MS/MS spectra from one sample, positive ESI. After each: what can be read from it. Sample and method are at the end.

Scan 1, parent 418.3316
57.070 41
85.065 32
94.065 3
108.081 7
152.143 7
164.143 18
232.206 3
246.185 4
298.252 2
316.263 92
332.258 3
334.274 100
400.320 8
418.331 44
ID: The ion is C26H44NO3+. Observed at 8.1 min.
Assigned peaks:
- 418.331: C26H44NO3+ precursor
- 400.320: C26H42NO2+ loss of H2O
- 334.274: C21H36NO2+ loss of C5H8O
- 316.263: C21H34NO+ loss of C5H10O2
- 246.185: C16H24NO+ loss of C10H20O2
- 164.143: C11H18N+
- 152.143: C10H18N+
- 108.081: C7H10N+
- 85.065: C5H9O+
- 57.070: C4H9+

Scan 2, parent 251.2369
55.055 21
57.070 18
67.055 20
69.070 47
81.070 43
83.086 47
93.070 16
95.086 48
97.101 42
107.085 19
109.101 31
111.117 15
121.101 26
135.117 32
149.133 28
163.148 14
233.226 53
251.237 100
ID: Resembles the [M+H-H2O]+ spectrum of FA 18:1 (m/z 265.2526); the precursor differs by -CH2. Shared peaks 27, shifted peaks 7. Ion formula C17H31O+. Observed at 8.2 min.
Assigned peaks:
- 251.237: C17H31O+ precursor
- 233.226: C17H29+ loss of H2O
- 163.148: C12H19+ loss of C5H12O
- 149.133: C11H17+ loss of C6H14O
- 135.117: C10H15+ loss of C7H16O
- 121.101: C9H13+ loss of C8H18O
- 111.117: C8H15+ loss of C9H16O
- 109.101: C8H13+ loss of C9H18O
- 107.085: C8H11+ loss of C9H20O
- 97.101: C7H13+ loss of C10H18O
- 95.086: C7H11+ loss of C10H20O
- 93.070: C7H9+ loss of C10H22O
- 83.086: C6H11+ loss of C11H20O
- 81.070: C6H9+ loss of C11H22O
- 69.070: C5H9+ loss of C12H22O
- 67.055: C5H7+ loss of C12H24O
- 57.070: C4H9+ loss of C13H22O
- 55.055: C4H7+ loss of C13H24O

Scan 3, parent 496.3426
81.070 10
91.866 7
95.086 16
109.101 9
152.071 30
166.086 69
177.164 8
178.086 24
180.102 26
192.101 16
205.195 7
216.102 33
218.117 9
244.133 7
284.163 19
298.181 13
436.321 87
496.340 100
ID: The ion is C31H46NO4+. Observed at 8.3 min.
Assigned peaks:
- 496.340: C31H46NO4+ precursor
- 436.321: C29H42NO2+ loss of C2H4O2
- 298.181: C19H24NO2+ loss of C12H22O2
- 284.163: C18H22NO2+
- 244.133: C15H18NO2+
- 218.117: C13H16NO2+
- 216.102: C13H14NO2+
- 205.195: C15H25+
- 192.101: C11H14NO2+
- 180.102: C10H14NO2+
- 178.086: C10H12NO2+
- 177.164: C13H21+
- 166.086: C9H12NO2+
- 152.071: C8H10NO2+
- 109.101: C8H13+
- 95.086: C7H11+
- 81.070: C6H9+

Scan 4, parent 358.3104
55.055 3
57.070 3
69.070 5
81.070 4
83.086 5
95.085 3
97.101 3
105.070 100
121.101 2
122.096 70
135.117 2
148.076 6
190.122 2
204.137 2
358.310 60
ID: Likely formula C24H39NO ([M+H]+, ion C24H40NO+). Observed at 8.3 min.
Assigned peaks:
- 358.310: C24H40NO+ precursor
- 148.076: C9H10NO+
- 122.096: C8H12N+
- 105.070: C8H9+
- 83.086: C6H11+
- 69.070: C5H9+

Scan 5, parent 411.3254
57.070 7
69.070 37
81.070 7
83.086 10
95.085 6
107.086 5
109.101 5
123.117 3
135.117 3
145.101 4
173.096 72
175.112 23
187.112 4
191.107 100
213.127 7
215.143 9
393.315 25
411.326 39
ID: The ion is C28H43O2+. Likely class: Steroids and steroid derivatives. Observed at 8.3 min.
Assigned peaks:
- 411.326: C28H43O2+ precursor
- 393.315: C28H41O+ loss of H2O
- 215.143: C15H19O+ loss of C13H24O
- 213.127: C15H17O+ loss of C13H26O
- 191.107: C12H15O2+
- 187.112: C13H15O+
- 175.112: C12H15O+
- 173.096: C12H13O+
- 145.101: C11H13+
- 109.101: C8H13+
- 107.086: C8H11+
- 95.085: C7H11+
- 83.086: C6H11+
- 81.070: C6H9+
- 69.070: C5H9+
- 57.070: C4H9+

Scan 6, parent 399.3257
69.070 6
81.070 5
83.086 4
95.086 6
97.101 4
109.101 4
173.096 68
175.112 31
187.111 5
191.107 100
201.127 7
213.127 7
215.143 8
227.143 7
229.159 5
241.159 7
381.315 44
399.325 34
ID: Likely formula C27H42O2 ([M+H]+, ion C27H43O2+). Likely class: Steroids and steroid derivatives. Observed at 8.4 min.
Assigned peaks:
- 399.325: C27H43O2+ precursor
- 381.315: C27H41O+ loss of H2O
- 241.159: C17H21O+ loss of C10H22O
- 229.159: C16H21O+ loss of C11H22O
- 227.143: C16H19O+ loss of C11H24O
- 215.143: C15H19O+ loss of C12H24O
- 213.127: C15H17O+ loss of C12H26O
- 201.127: C14H17O+ loss of C13H26O
- 191.107: C12H15O2+
- 187.111: C13H15O+
- 175.112: C12H15O+
- 173.096: C12H13O+
- 95.086: C7H11+
- 83.086: C6H11+
- 81.070: C6H9+
- 69.070: C5H9+
Possible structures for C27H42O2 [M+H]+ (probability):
- CC(C)CCCC(C)C1CCC2C3=C(CCC21C)C1(C)CCC(O)CC1=CC3=O (44%)
- CC1=C(C=CC2=CCCC3(C)C2CCC3C(C)CCCC(C)C)CC(O)CC1=O (6%)
- not listed (50%)

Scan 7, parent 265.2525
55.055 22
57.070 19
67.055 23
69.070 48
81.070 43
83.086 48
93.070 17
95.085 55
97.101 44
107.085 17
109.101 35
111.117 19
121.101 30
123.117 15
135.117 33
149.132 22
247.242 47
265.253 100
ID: The ion is C18H33O+. Observed at 8.4 min.
Assigned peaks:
- 265.253: C18H33O+ precursor
- 247.242: C18H31+ loss of H2O
- 149.132: C11H17+ loss of C7H16O
- 135.117: C10H15+ loss of C8H18O
- 123.117: C9H15+ loss of C9H18O
- 121.101: C9H13+ loss of C9H20O
- 111.117: C8H15+ loss of C10H18O
- 109.101: C8H13+ loss of C10H20O
- 107.085: C8H11+ loss of C10H22O
- 97.101: C7H13+ loss of C11H20O
- 95.085: C7H11+ loss of C11H22O
- 93.070: C7H9+ loss of C11H24O
- 83.086: C6H11+ loss of C12H22O
- 81.070: C6H9+ loss of C12H24O
- 69.070: C5H9+ loss of C13H24O
- 67.055: C5H7+ loss of C13H26O
- 57.070: C4H9+
- 55.055: C4H7+

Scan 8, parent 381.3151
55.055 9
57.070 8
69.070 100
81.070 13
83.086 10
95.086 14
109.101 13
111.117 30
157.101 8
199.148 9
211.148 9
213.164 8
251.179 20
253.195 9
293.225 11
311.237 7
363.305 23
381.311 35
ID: The ion is C27H41O+. Possibly an in-source product of scan 6. Observed at 8.4 min.
Assigned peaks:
- 381.311: C27H41O+ precursor
- 363.305: C27H39+ loss of H2O
- 311.237: C22H31O+ loss of C5H10
- 293.225: C22H29+ loss of C5H12O
- 253.195: C19H25+ loss of C8H16O
- 251.179: C19H23+ loss of C8H18O
- 213.164: C16H21+ loss of C11H20O
- 211.148: C16H19+ loss of C11H22O
- 199.148: C15H19+ loss of C12H22O
- 157.101: C12H13+
- 111.117: C8H15+
- 109.101: C8H13+
- 95.086: C7H11+
- 83.086: C6H11+
- 81.070: C6H9+
- 69.070: C5H9+
- 57.070: C4H9+
- 55.055: C4H7+

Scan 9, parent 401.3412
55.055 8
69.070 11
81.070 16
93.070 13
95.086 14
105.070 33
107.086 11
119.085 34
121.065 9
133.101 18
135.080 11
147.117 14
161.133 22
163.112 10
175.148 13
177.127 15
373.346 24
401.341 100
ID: The ion is C27H45O2+. Observed at 8.5 min.
Assigned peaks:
- 401.341: C27H45O2+ precursor
- 373.346: C26H45O+ loss of CO
- 177.127: C12H17O+
- 175.148: C13H19+
- 163.112: C11H15O+
- 161.133: C12H17+
- 147.117: C11H15+
- 135.080: C9H11O+
- 133.101: C10H13+
- 121.065: C8H9O+
- 119.085: C9H11+
- 107.086: C8H11+
- 105.070: C8H9+
- 95.086: C7H11+
- 93.070: C7H9+
- 81.070: C6H9+
- 69.070: C5H9+
- 55.055: C4H7+

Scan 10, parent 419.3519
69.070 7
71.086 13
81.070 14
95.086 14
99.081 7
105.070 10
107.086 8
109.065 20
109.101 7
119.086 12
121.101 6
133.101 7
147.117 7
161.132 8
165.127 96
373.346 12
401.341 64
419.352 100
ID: The ion is C27H47O3+. Observed at 8.5 min.
Assigned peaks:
- 419.352: C27H47O3+ precursor
- 401.341: C27H45O2+ loss of H2O
- 373.346: C26H45O+ loss of CH2O2
- 165.127: C11H17O+
- 161.132: C12H17+
- 147.117: C11H15+
- 133.101: C10H13+
- 121.101: C9H13+
- 119.086: C9H11+
- 109.101: C8H13+
- 109.065: C7H9O+
- 107.086: C8H11+
- 105.070: C8H9+
- 99.081: C6H11O+
- 95.086: C7H11+
- 81.070: C6H9+
- 71.086: C5H11+
- 69.070: C5H9+

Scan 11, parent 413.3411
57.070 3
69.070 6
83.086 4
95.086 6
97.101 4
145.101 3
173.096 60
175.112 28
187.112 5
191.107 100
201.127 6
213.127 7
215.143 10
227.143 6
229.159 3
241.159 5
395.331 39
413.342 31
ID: Likely formula C28H44O2 ([M+H]+, ion C28H45O2+). Likely class: Steroids and steroid derivatives. Observed at 8.6 min.
Assigned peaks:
- 413.342: C28H45O2+ precursor
- 395.331: C28H43O+ loss of H2O
- 241.159: C17H21O+ loss of C11H24O
- 227.143: C16H19O+ loss of C12H26O
- 215.143: C15H19O+ loss of C13H26O
- 213.127: C15H17O+
- 201.127: C14H17O+
- 191.107: C12H15O2+
- 187.112: C13H15O+
- 175.112: C12H15O+
- 173.096: C12H13O+
- 95.086: C7H11+
- 83.086: C6H11+
- 69.070: C5H9+
Possible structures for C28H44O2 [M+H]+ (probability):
- CC(C)C(C)CCC(C)C1CCC2C3=C(CCC21C)C1(C)CCC(O)CC1=CC3=O (in silico) (20%)
- not listed (80%)

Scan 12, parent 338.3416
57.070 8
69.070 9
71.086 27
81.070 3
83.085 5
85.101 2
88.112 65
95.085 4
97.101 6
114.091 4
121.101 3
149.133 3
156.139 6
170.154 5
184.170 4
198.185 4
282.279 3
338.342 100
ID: Likely formula C22H43NO ([M+H]+, ion C22H44NO+). Likely class: Fatty Acyls. Observed at 8.7 min.
Assigned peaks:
- 338.342: C22H44NO+ precursor
- 198.185: C12H24NO+ loss of C10H20
- 184.170: C11H22NO+ loss of C11H22
- 170.154: C10H20NO+ loss of C12H24
- 156.139: C9H18NO+ loss of C13H26
- 149.133: C11H17+ loss of C11H27NO
- 121.101: C9H13+
- 114.091: C6H12NO+
- 97.101: C7H13+
- 95.085: C7H11+
- 88.112: C5H14N+
- 83.085: C6H11+
- 81.070: C6H9+
- 71.086: C5H11+
- 69.070: C5H9+
- 57.070: C4H9+
Possible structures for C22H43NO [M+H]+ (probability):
- CCCCC=CCCCCCCCCCCC(=O)NCCCCC (in silico) (17%)
- not listed (83%)

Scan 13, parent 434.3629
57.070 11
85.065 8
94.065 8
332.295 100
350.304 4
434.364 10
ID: Ion formula probably C27H48NO3+. Observed at 8.7 min.
Assigned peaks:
- 434.364: C27H48NO3+ precursor
- 332.295: C22H38NO+ loss of C5H10O2
- 94.065: C6H8N+
- 85.065: C5H9O+
- 57.070: C4H9+

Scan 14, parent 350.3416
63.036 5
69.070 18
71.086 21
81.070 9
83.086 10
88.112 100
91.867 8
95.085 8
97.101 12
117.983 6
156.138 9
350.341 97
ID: Level 3: C23H43NO | [M+H]+ | *NCCCCC with * = one 18:2 acyl chain or isomer. Observed at 8.7 min.
Assigned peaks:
- 350.341: C23H44NO+ precursor
- 156.138: C9H18NO+ loss of C14H26
- 97.101: C7H13+
- 95.085: C7H11+
- 88.112: C5H14N+
- 83.086: C6H11+
- 81.070: C6H9+
- 71.086: C5H11+
- 69.070: C5H9+

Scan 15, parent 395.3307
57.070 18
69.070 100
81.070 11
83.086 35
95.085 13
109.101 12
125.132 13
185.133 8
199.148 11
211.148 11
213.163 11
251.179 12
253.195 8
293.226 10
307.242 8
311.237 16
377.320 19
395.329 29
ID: Likely formula C28H42O ([M+H]+, ion C28H43O+). Likely class: Steroids and steroid derivatives. Observed at 8.7 min.
Assigned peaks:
- 395.329: C28H43O+ precursor
- 377.320: C28H41+ loss of H2O
- 311.237: C22H31O+ loss of C6H12
- 307.242: C23H31+ loss of C5H12O
- 293.226: C22H29+ loss of C6H14O
- 253.195: C19H25+ loss of C9H18O
- 251.179: C19H23+ loss of C9H20O
- 213.163: C16H21+ loss of C12H22O
- 211.148: C16H19+ loss of C12H24O
- 199.148: C15H19+ loss of C13H24O
- 185.133: C14H17+
- 125.132: C9H17+
- 109.101: C8H13+
- 95.085: C7H11+
- 83.086: C6H11+
- 81.070: C6H9+
- 69.070: C5H9+
- 57.070: C4H9+
Possible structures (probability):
- CC(C)C(C)C=CC(C)C1CC=C2C3=C(CCC21C)C1(C)CCC(O)CC1=CC3 as [M+H]+ (18%)
- Cerevisterol, CC(C)C(C)C=CC(C)C1CCC2C3=CC(O)C4(O)CC(O)CCC4(C)C3CCC21C as [M+H-2H2O]+ (14%)
- not listed (68%)

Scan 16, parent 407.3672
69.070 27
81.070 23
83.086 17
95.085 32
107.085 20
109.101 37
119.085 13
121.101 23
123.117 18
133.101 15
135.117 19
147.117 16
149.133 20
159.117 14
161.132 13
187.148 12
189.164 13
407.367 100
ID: The ion is C30H47+. Observed at 8.7 min.
Assigned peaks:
- 407.367: C30H47+ precursor
- 189.164: C14H21+
- 187.148: C14H19+
- 161.132: C12H17+
- 159.117: C12H15+
- 149.133: C11H17+
- 147.117: C11H15+
- 135.117: C10H15+
- 133.101: C10H13+
- 123.117: C9H15+
- 121.101: C9H13+
- 119.085: C9H11+
- 109.101: C8H13+
- 107.085: C8H11+
- 95.085: C7H11+
- 83.086: C6H11+
- 81.070: C6H9+
- 69.070: C5H9+

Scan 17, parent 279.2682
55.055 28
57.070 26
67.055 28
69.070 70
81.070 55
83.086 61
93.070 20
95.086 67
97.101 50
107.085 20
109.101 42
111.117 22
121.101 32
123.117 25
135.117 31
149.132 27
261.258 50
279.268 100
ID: The ion is C19H35O+. Observed at 8.8 min.
Assigned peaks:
- 279.268: C19H35O+ precursor
- 261.258: C19H33+ loss of H2O
- 149.132: C11H17+ loss of C8H18O
- 135.117: C10H15+ loss of C9H20O
- 123.117: C9H15+ loss of C10H20O
- 121.101: C9H13+ loss of C10H22O
- 111.117: C8H15+ loss of C11H20O
- 109.101: C8H13+ loss of C11H22O
- 107.085: C8H11+ loss of C11H24O
- 97.101: C7H13+ loss of C12H22O
- 95.086: C7H11+ loss of C12H24O
- 93.070: C7H9+ loss of C12H26O
- 83.086: C6H11+ loss of C13H24O
- 81.070: C6H9+ loss of C13H26O
- 69.070: C5H9+
- 67.055: C5H7+
- 57.070: C4H9+
- 55.055: C4H7+

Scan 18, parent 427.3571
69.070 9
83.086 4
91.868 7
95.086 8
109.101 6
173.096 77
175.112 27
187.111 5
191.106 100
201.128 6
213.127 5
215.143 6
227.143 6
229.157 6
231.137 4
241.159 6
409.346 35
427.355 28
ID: Likely formula C29H46O2 ([M+H]+, ion C29H47O2+). Observed at 8.9 min.
Assigned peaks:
- 427.355: C29H47O2+ precursor
- 409.346: C29H45O+ loss of H2O
- 241.159: C17H21O+ loss of C12H26O
- 227.143: C16H19O+
- 215.143: C15H19O+
- 213.127: C15H17O+
- 201.128: C14H17O+
- 191.106: C12H15O2+
- 187.111: C13H15O+
- 175.112: C12H15O+
- 173.096: C12H13O+
- 109.101: C8H13+
- 95.086: C7H11+
- 69.070: C5H9+
Possible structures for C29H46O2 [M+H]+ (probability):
- CCC(CCC(C)C1CCC2C3=C(CCC21C)C1(C)CCC(O)CC1=CC3=O)C(C)C (31%)
- not listed (69%)

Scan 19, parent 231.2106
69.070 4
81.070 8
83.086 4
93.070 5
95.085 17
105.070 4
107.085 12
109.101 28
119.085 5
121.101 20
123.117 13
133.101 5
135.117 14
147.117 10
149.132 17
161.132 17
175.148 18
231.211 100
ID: The ion is C17H27+. Observed at 9.0 min.
Assigned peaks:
- 231.211: C17H27+ precursor
- 175.148: C13H19+ loss of C4H8
- 161.132: C12H17+ loss of C5H10
- 149.132: C11H17+ loss of C6H10
- 147.117: C11H15+ loss of C6H12
- 135.117: C10H15+ loss of C7H12
- 133.101: C10H13+ loss of C7H14
- 123.117: C9H15+ loss of C8H12
- 121.101: C9H13+ loss of C8H14
- 119.085: C9H11+ loss of C8H16
- 109.101: C8H13+ loss of C9H14
- 107.085: C8H11+ loss of C9H16
- 105.070: C8H9+ loss of C9H18
- 95.085: C7H11+ loss of C10H16
- 93.070: C7H9+ loss of C10H18
- 83.086: C6H11+ loss of C11H16
- 81.070: C6H9+ loss of C11H18
- 69.070: C5H9+ loss of C12H18

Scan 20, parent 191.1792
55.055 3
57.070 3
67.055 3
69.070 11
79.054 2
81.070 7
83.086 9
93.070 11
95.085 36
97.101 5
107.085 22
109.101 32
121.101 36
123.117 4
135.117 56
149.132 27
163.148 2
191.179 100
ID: The ion is C14H23+. Observed at 9.0 min.
Assigned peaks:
- 191.179: C14H23+ precursor
- 149.132: C11H17+ loss of C3H6
- 135.117: C10H15+ loss of C4H8
- 123.117: C9H15+ loss of C5H8
- 121.101: C9H13+ loss of C5H10
- 109.101: C8H13+ loss of C6H10
- 107.085: C8H11+ loss of C6H12
- 97.101: C7H13+ loss of C7H10
- 95.085: C7H11+ loss of C7H12
- 93.070: C7H9+ loss of C7H14
- 83.086: C6H11+ loss of C8H12
- 81.070: C6H9+ loss of C8H14
- 79.054: C6H7+ loss of C8H16
- 69.070: C5H9+ loss of C9H14
- 67.055: C5H7+ loss of C9H16
- 57.070: C4H9+ loss of C10H14
- 55.055: C4H7+ loss of C10H16

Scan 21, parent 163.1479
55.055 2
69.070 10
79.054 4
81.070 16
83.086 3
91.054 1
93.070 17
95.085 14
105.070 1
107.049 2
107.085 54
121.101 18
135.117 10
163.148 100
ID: The ion is C12H19+. Observed at 9.1 min.
Assigned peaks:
- 163.148: C12H19+ precursor
- 135.117: C10H15+ loss of C2H4
- 121.101: C9H13+ loss of C3H6
- 107.085: C8H11+ loss of C4H8
- 95.085: C7H11+ loss of C5H8
- 93.070: C7H9+ loss of C5H10
- 83.086: C6H11+ loss of C6H8
- 81.070: C6H9+ loss of C6H10
- 79.054: C6H7+ loss of C6H12
- 69.070: C5H9+ loss of C7H10

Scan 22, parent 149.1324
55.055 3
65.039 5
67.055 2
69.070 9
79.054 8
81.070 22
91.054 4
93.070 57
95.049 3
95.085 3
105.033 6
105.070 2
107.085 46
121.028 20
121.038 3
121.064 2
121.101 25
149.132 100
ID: The ion is C11H17+. Observed at 9.1 min.
Assigned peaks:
- 149.132: C11H17+ precursor
- 121.101: C9H13+ loss of C2H4
- 107.085: C8H11+ loss of C3H6
- 95.085: C7H11+ loss of C4H6
- 93.070: C7H9+ loss of C4H8
- 91.054: C7H7+ loss of C4H10
- 81.070: C6H9+ loss of C5H8
- 79.054: C6H7+ loss of C5H10
- 69.070: C5H9+ loss of C6H8
- 67.055: C5H7+ loss of C6H10
- 65.039: C5H5+ loss of C6H12
- 55.055: C4H7+ loss of C7H10

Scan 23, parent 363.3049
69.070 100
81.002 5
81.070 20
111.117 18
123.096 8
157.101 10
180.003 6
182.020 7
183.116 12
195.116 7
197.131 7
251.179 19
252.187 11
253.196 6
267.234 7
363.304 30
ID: The ion is C27H39+. Likely class: Steroids and steroid derivatives. Observed at 9.4 min.
Assigned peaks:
- 363.304: C27H39+ precursor
- 252.187: C19H24+•
- 251.179: C19H23+ loss of C8H16
- 195.116: C15H15+ loss of C12H24
- 183.116: C14H15+ loss of C13H24
- 157.101: C12H13+
- 111.117: C8H15+
- 81.070: C6H9+
- 69.070: C5H9+

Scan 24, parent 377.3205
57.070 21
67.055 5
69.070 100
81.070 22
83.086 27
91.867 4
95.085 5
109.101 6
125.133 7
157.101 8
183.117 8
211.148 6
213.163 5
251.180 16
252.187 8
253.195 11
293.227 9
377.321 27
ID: The ion is C28H41+. Likely class: Steroids and steroid derivatives. Observed at 9.6 min.
Assigned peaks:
- 377.321: C28H41+ precursor
- 293.227: C22H29+ loss of C6H12
- 253.195: C19H25+ loss of C9H16
- 251.180: C19H23+ loss of C9H18
- 213.163: C16H21+ loss of C12H20
- 211.148: C16H19+ loss of C12H22
- 183.117: C14H15+ loss of C14H26
- 157.101: C12H13+
- 125.133: C9H17+
- 109.101: C8H13+
- 95.085: C7H11+
- 83.086: C6H11+
- 81.070: C6H9+
- 69.070: C5H9+
- 67.055: C5H7+
- 57.070: C4H9+

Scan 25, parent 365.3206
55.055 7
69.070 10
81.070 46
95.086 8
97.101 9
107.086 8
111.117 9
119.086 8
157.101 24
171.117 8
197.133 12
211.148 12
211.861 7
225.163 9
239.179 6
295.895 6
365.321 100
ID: The ion is C27H41+. Likely class: Steroids and steroid derivatives. Observed at 9.6 min.
Assigned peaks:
- 365.321: C27H41+ precursor
- 239.179: C18H23+ loss of C9H18
- 225.163: C17H21+ loss of C10H20
- 211.148: C16H19+ loss of C11H22
- 197.133: C15H17+ loss of C12H24
- 171.117: C13H15+ loss of C14H26
- 157.101: C12H13+
- 119.086: C9H11+
- 111.117: C8H15+
- 107.086: C8H11+
- 97.101: C7H13+
- 95.086: C7H11+
- 81.070: C6H9+
- 69.070: C5H9+
- 55.055: C4H7+

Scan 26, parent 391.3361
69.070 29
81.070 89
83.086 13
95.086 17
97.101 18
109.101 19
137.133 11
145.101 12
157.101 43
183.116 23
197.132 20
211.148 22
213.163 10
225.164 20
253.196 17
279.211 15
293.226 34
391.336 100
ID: The ion is C29H43+. Observed at 9.6 min.
Assigned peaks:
- 391.336: C29H43+ precursor
- 293.226: C22H29+ loss of C7H14
- 279.211: C21H27+ loss of C8H16
- 253.196: C19H25+ loss of C10H18
- 225.164: C17H21+ loss of C12H22
- 213.163: C16H21+ loss of C13H22
- 211.148: C16H19+ loss of C13H24
- 197.132: C15H17+ loss of C14H26
- 183.116: C14H15+
- 157.101: C12H13+
- 145.101: C11H13+
- 137.133: C10H17+
- 109.101: C8H13+
- 97.101: C7H13+
- 95.086: C7H11+
- 83.086: C6H11+
- 81.070: C6H9+
- 69.070: C5H9+

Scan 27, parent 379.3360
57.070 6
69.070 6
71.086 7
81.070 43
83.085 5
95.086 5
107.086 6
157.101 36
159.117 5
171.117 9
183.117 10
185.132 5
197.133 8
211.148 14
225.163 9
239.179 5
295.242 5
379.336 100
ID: The ion is C28H43+. Observed at 9.8 min.
Assigned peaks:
- 379.336: C28H43+ precursor
- 295.242: C22H31+ loss of C6H12
- 239.179: C18H23+ loss of C10H20
- 225.163: C17H21+ loss of C11H22
- 211.148: C16H19+ loss of C12H24
- 197.133: C15H17+ loss of C13H26
- 185.132: C14H17+ loss of C14H26
- 183.117: C14H15+ loss of C14H28
- 171.117: C13H15+
- 159.117: C12H15+
- 157.101: C12H13+
- 107.086: C8H11+
- 95.086: C7H11+
- 83.085: C6H11+
- 81.070: C6H9+
- 71.086: C5H11+
- 69.070: C5H9+
- 57.070: C4H9+

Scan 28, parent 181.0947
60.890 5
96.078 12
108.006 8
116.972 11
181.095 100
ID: Likely formula C7H14N2O2 ([M+Na]+, ion C7H14N2NaO2+). Observed at 11.4 min.
Assigned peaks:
- 181.095: C7H14N2NaO2+ precursor
- 108.006: C3H3NNaO2+ loss of C4H11N
- 96.078: C4H11NNa+ loss of C3H3NO2
Possible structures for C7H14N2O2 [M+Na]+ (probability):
- N-(diethylcarbamoyl)acetamide, CCN(CC)C(=O)NC(C)=O (25%)
- not listed (75%)

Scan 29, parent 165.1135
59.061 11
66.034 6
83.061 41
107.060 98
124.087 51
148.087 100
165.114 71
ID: The ion is C8H13N4+. Observed at 11.8 min.
Assigned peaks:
- 165.114: C8H13N4+ precursor
- 148.087: C8H10N3+ loss of NH3
- 124.087: C6H10N3+ loss of C2H3N
- 107.060: C6H7N2+ loss of C2H6N2
- 83.061: C4H7N2+ loss of C4H6N2
- 66.034: C4H4N+ loss of C4H9N3
- 59.061: C2H7N2+ loss of C6H6N2

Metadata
Source given for the study: environmental samples
Acquired on: Q Exactive
Study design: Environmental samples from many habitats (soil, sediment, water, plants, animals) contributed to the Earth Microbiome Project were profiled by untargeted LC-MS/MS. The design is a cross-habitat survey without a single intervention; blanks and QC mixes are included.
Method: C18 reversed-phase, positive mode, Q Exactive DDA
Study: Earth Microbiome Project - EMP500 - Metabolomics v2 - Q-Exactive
